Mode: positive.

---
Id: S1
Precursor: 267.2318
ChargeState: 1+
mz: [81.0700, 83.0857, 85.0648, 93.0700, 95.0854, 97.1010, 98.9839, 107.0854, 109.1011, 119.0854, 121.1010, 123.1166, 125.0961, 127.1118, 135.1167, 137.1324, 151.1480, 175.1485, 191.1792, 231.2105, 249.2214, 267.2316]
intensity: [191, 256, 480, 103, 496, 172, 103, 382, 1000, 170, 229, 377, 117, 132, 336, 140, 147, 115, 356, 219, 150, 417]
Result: Likely formula C17H30O2 ([M+H]+, ion C17H31O2+). Estimated probability 0.79. Retention 10.5 min.
Peak assignments: 81.0700 C6H9+; 83.0857 C6H11+; 85.0648 C5H9O+; 93.0700 C7H9+; 95.0854 C7H11+; 97.1010 C7H13+; 107.0854 C8H11+; 109.1011 C8H13+; 119.0854 C9H11+; 121.1010 C9H13+; 123.1166 C9H15+; 125.0961 C8H13O+; 127.1118 C8H15O+; 135.1167 C10H15+; 137.1324 C10H17+; 151.1480 C11H19+; 191.1792 C14H23+ (loss of C3H8O2); 231.2105 C17H27+ (loss of 2 H2O); 249.2214 C17H29O+ (loss of H2O); 267.2316 C17H31O2+ precursor

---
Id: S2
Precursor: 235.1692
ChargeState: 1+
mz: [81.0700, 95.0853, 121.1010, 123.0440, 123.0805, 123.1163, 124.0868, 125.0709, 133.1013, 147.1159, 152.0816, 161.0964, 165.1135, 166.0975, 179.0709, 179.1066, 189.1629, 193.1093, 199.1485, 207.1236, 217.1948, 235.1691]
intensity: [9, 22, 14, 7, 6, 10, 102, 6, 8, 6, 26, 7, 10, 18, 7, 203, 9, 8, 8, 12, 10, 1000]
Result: Composition C15H23O2+; not identified further. Estimated probability 1.00. Retention 10.5 min.
Peak assignments: 81.0700 C6H9+; 95.0853 C7H11+; 121.1010 C9H13+; 123.1163 C9H15+; 179.1066 C11H15O2+ (loss of C4H8); 189.1629 C14H21+ (loss of CH2O2); 235.1691 C15H23O2+ precursor

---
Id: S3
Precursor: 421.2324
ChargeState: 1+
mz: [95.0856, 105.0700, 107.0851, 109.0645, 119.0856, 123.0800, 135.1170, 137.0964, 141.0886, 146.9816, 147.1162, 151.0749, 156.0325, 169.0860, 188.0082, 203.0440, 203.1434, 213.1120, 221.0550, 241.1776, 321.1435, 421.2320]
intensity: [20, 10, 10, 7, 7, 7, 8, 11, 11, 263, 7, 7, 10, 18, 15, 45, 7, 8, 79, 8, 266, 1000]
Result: Composition C18H39NaO7P+; not identified further. Likely class: Organic phosphoric acids and derivatives. Estimated probability 1.00. Retention 10.5 min.
Peak assignments: 95.0856 C7H11+; 141.0886 C6H14NaO2+; 146.9816 C2H5NaO4P+; 169.0860 C9H13O3+; 203.0440 C6H13NaO4P+; 221.0550 C6H15NaO5P+; 321.1435 C12H27NaO6P+; 421.2320 C18H39NaO7P+ precursor

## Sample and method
Source given for the study: environmental samples
Mass spectrometer: Q Exactive
Preparation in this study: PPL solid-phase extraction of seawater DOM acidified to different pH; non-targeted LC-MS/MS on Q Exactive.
Setting: coastal pier, seawater
Material: seawater dissolved organic matter
Treatment: sample pH 6 before extraction
Extract: PPL solid-phase extraction at pH 6
Project: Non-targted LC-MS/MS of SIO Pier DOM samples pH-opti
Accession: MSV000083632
